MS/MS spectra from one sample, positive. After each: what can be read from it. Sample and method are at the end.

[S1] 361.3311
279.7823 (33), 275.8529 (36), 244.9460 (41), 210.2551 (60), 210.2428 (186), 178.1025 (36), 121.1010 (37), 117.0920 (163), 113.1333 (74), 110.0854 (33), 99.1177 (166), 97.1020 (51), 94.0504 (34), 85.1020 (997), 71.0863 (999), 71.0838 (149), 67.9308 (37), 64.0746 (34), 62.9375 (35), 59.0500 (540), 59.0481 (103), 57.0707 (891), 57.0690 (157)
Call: Likely formula C21H44O4 ([M+H]+, ion C21H45O4+). Class: Organooxygen compounds. Retention 626 s.
Ranked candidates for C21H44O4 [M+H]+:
1-[1-(1-dodecoxypropan-2-yloxy)propan-2-yloxy]propan-2-ol, CCCCCCCCCCCCOCC(C)OCC(C)OCC(C)O: 0.34
2-[2-(2-dodecoxypropoxy)propoxy]propan-1-ol, CCCCCCCCCCCCOC(C)COC(C)COC(C)CO: 0.15
CC(C)(C)CCCCOCCCOCCCOCCCOC(C)(C)C: 0.03
not listed: 0.48
Assigned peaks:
57.0707 = C4H9+
59.0500 = C3H7O+
71.0863 = C5H11+
85.1020 = C6H13+
97.1020 = C7H13+
99.1177 = C7H15+
113.1333 = C8H17+
117.0920 = C6H13O2+

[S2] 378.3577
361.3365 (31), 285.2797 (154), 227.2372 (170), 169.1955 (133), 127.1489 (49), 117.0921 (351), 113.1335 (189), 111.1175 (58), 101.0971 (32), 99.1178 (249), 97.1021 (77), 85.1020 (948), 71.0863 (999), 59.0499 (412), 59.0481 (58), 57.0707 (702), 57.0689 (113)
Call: The ion is C21H48NO4+. Another ion of the same compound would help confirm this. Retention 627 s.
Assigned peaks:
57.0707 = C4H9+
59.0499 = C3H7O+
71.0863 = C5H11+
85.1020 = C6H13+
97.1021 = C7H13+
99.1178 = C7H15+
111.1175 = C8H15+
113.1335 = C8H17+
117.0921 = C6H13O2+
127.1489 = C9H19+

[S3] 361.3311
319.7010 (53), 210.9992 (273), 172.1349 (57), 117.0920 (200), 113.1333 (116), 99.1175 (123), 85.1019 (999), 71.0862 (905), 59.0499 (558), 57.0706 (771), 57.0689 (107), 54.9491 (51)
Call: Likely formula C21H44O4 ([M+H]+, ion C21H45O4+). Retention 637 s.
Ranked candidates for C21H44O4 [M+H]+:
1-[1-(1-dodecoxypropan-2-yloxy)propan-2-yloxy]propan-2-ol, CCCCCCCCCCCCOCC(C)OCC(C)OCC(C)O: 0.33
2-[2-(2-dodecoxypropoxy)propoxy]propan-1-ol, CCCCCCCCCCCCOC(C)COC(C)COC(C)CO: 0.15
CC(C)(C)CCCCOCCCOCCCOCCCOC(C)(C)C: 0.03
not listed: 0.49
Assigned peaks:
57.0706 = C4H9+
59.0499 = C3H7O+
71.0862 = C5H11+
85.1019 = C6H13+
99.1175 = C7H15+
113.1333 = C8H17+
117.0920 = C6H13O2+

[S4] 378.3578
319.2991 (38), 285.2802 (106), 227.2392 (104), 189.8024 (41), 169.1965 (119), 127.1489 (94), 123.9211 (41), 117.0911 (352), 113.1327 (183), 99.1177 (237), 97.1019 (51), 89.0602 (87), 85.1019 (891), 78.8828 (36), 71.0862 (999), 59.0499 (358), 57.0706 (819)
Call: Likely formula C21H44O4 ([M+NH4]+, ion C21H48NO4+). Class: Organooxygen compounds. Retention 638 s.
Ranked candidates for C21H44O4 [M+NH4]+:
1-[1-(1-dodecoxypropan-2-yloxy)propan-2-yloxy]propan-2-ol, CCCCCCCCCCCCOCC(C)OCC(C)OCC(C)O: 0.53
2-[2-(2-dodecoxypropoxy)propoxy]propan-1-ol, CCCCCCCCCCCCOC(C)COC(C)COC(C)CO: 0.08
not listed: 0.39
Assigned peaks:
57.0706 = C4H9+
59.0499 = C3H7O+
71.0862 = C5H11+
85.1019 = C6H13+
97.1019 = C7H13+
99.1177 = C7H15+
113.1327 = C8H17+
117.0911 = C6H13O2+
127.1489 = C9H19+
169.1965 = C12H25+

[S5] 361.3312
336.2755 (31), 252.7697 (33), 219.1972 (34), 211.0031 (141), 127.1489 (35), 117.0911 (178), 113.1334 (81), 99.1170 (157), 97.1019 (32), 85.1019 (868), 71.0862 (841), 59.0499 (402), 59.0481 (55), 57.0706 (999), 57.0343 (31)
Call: Likely formula C21H44O4 ([M+H]+, ion C21H45O4+). Retention 647 s.
Ranked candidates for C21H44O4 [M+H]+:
1-[1-(1-dodecoxypropan-2-yloxy)propan-2-yloxy]propan-2-ol, CCCCCCCCCCCCOCC(C)OCC(C)OCC(C)O: 0.32
2-[2-(2-dodecoxypropoxy)propoxy]propan-1-ol, CCCCCCCCCCCCOC(C)COC(C)COC(C)CO: 0.08
not listed: 0.60
Assigned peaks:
57.0706 = C4H9+
59.0499 = C3H7O+
71.0862 = C5H11+
85.1019 = C6H13+
99.1170 = C7H15+
113.1334 = C8H17+
117.0911 = C6H13O2+

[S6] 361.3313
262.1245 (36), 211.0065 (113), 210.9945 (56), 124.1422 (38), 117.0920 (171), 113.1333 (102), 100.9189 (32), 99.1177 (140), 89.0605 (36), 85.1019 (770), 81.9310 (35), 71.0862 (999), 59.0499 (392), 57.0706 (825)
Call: Likely formula C21H44O4 ([M+H]+, ion C21H45O4+). Class: Organooxygen compounds. Retention 657 s.
Ranked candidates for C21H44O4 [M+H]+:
1-[1-(1-dodecoxypropan-2-yloxy)propan-2-yloxy]propan-2-ol, CCCCCCCCCCCCOCC(C)OCC(C)OCC(C)O: 0.32
2-[2-(2-dodecoxypropoxy)propoxy]propan-1-ol, CCCCCCCCCCCCOC(C)COC(C)COC(C)CO: 0.08
not listed: 0.60
Assigned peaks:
57.0706 = C4H9+
59.0499 = C3H7O+
71.0862 = C5H11+
85.1019 = C6H13+
99.1177 = C7H15+
113.1333 = C8H17+
117.0920 = C6H13O2+

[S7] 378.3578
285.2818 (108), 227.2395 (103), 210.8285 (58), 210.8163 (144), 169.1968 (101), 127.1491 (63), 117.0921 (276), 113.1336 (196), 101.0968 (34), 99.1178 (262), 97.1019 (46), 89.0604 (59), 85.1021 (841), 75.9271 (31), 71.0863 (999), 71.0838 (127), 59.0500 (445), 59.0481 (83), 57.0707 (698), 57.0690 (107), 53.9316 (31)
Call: The ion is C21H48NO4+. Another ion of the same compound would help confirm this. Retention 659 s.
Assigned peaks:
57.0707 = C4H9+
59.0500 = C3H7O+
71.0863 = C5H11+
85.1021 = C6H13+
97.1019 = C7H13+
99.1178 = C7H15+
113.1336 = C8H17+
117.0921 = C6H13O2+
127.1491 = C9H19+
169.1968 = C12H25+
285.2818 = C18H37O2+ (loss of C3H11NO2)

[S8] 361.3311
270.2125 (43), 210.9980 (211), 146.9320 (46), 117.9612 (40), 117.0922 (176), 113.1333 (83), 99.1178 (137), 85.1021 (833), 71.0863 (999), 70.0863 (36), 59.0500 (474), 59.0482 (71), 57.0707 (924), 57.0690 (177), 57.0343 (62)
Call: Tentative composition C21H45O4+. Retention 668 s.
Ranked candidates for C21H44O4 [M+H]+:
2-[2-(2-dodecoxypropoxy)propoxy]propan-1-ol, CCCCCCCCCCCCOC(C)COC(C)COC(C)CO: 0.08
4-(5,9,13-trimethyltetradecoxy)butane-1,2,3-triol, CC(C)CCCC(C)CCCC(C)CCCCOCC(O)C(O)CO: 0.06
not listed: 0.86
Assigned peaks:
57.0343 = C3H5O+
57.0707 = C4H9+
59.0500 = C3H7O+
71.0863 = C5H11+
85.1021 = C6H13+
99.1178 = C7H15+
113.1333 = C8H17+
117.0922 = C6H13O2+

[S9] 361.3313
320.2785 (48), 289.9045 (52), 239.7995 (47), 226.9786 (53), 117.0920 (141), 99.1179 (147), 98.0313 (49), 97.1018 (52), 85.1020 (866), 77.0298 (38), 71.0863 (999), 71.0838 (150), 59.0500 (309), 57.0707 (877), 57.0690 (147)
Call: Likely formula C21H44O4 ([M+H]+, ion C21H45O4+). Class: Organooxygen compounds. Retention 678 s.
Ranked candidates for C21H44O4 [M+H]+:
1-[1-(1-dodecoxypropan-2-yloxy)propan-2-yloxy]propan-2-ol, CCCCCCCCCCCCOCC(C)OCC(C)OCC(C)O: 0.26
2-[2-(2-dodecoxypropoxy)propoxy]propan-1-ol, CCCCCCCCCCCCOC(C)COC(C)COC(C)CO: 0.15
CC(C)(C)CCCCOCCCOCCCOCCCOC(C)(C)C: 0.03
not listed: 0.56
Assigned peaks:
57.0707 = C4H9+
59.0500 = C3H7O+
71.0863 = C5H11+
85.1020 = C6H13+
97.1018 = C7H13+
99.1179 = C7H15+
117.0920 = C6H13O2+

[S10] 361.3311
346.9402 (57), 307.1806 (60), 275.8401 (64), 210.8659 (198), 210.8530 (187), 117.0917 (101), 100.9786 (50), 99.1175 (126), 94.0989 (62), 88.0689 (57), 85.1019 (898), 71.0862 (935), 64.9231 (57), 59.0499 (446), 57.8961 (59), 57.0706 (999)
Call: Likely formula C21H44O4 ([M+H]+, ion C21H45O4+). Class: Organooxygen compounds. Retention 688 s.
Ranked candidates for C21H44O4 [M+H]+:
1-[1-(1-dodecoxypropan-2-yloxy)propan-2-yloxy]propan-2-ol, CCCCCCCCCCCCOCC(C)OCC(C)OCC(C)O: 0.32
2-[2-(2-dodecoxypropoxy)propoxy]propan-1-ol, CCCCCCCCCCCCOC(C)COC(C)COC(C)CO: 0.08
not listed: 0.60
Assigned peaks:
57.0706 = C4H9+
59.0499 = C3H7O+
71.0862 = C5H11+
85.1019 = C6H13+
99.1175 = C7H15+
117.0917 = C6H13O2+

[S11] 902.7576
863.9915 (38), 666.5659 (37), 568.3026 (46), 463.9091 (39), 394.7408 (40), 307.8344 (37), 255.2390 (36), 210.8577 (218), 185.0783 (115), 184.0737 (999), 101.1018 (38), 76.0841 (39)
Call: Lipid: PC 44:0 (C52H104NO8P, [M+H]+). Retention 706 s.

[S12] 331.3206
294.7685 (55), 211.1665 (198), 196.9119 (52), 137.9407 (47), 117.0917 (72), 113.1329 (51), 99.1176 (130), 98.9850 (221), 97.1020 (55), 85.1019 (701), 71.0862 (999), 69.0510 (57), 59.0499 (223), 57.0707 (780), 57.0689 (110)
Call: Likely formula C20H42O3 ([M+H]+, ion C20H43O3+). Retention 712 s.
Assigned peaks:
57.0707 = C4H9+
59.0499 = C3H7O+
71.0862 = C5H11+
85.1019 = C6H13+
97.1020 = C7H13+
99.1176 = C7H15+
113.1329 = C8H17+
117.0917 = C6H13O2+

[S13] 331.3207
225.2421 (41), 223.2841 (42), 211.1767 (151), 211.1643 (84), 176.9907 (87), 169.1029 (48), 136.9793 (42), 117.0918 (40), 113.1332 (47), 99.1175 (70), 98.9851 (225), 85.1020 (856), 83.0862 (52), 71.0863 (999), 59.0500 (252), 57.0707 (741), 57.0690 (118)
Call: Likely formula C20H42O3 ([M+H]+, ion C20H43O3+). Retention 722 s.
Assigned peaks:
57.0707 = C4H9+
59.0500 = C3H7O+
71.0863 = C5H11+
83.0862 = C6H11+
85.1020 = C6H13+
99.1175 = C7H15+
113.1332 = C8H17+

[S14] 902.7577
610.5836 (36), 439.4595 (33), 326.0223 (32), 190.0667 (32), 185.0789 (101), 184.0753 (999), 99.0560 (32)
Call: PC 44:0, C52H104NO8P, [M+H]+; phosphatidylcholine by its class-specific fragments. Retention 727 s.
Assigned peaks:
184.0753 = C5H15NO4P+

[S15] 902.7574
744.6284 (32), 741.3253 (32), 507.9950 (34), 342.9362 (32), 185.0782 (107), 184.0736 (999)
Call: [M+H]+ of PC 44:0, C52H104NO8P (rule-based lipid annotation). Retention 737 s.

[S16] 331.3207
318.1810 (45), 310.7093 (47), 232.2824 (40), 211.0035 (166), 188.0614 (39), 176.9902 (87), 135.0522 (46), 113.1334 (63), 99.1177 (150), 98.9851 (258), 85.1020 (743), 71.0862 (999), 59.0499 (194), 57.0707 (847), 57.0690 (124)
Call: Likely formula C20H42O3 ([M+H]+, ion C20H43O3+). Retention 743 s.
Assigned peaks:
57.0707 = C4H9+
59.0499 = C3H7O+
71.0862 = C5H11+
85.1020 = C6H13+
99.1177 = C7H15+
113.1334 = C8H17+

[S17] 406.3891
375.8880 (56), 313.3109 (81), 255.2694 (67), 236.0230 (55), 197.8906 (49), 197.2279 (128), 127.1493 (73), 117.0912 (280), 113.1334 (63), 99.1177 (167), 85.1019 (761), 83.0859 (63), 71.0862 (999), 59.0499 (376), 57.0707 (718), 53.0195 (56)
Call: Likely formula C23H48O4 ([M+NH4]+, ion C23H52NO4+). Retention 766 s.
Ranked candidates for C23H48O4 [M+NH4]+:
CCCCCCCCCCCCCCOCC(C)OCC(C)OCC(C)O: 0.48
2-[2-(2-tetradecoxypropoxy)propoxy]propan-1-ol, CCCCCCCCCCCCCCOC(C)COC(C)COC(C)CO: 0.04
not listed: 0.48
Assigned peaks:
57.0707 = C4H9+
59.0499 = C3H7O+
71.0862 = C5H11+
83.0859 = C6H11+
85.1019 = C6H13+
99.1177 = C7H15+
113.1334 = C8H17+
117.0912 = C6H13O2+
127.1493 = C9H19+
197.2279 = C14H29+

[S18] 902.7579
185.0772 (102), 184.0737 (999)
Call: Level 3: PC 44:0 | C52H104NO8P | [M+H]+. Sum composition; the individual chains are not resolved. Retention 768 s.
Assigned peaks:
184.0737 = C9H12O4+•

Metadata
Source: Komagataella phaffii
MS platform: Q Exactive HF
Method: reverse phase C18 (HSS T3), positive mode, Q Exactive HF
Extract: lipid extract
Study: Komagataella phaffii lipids RP 27min
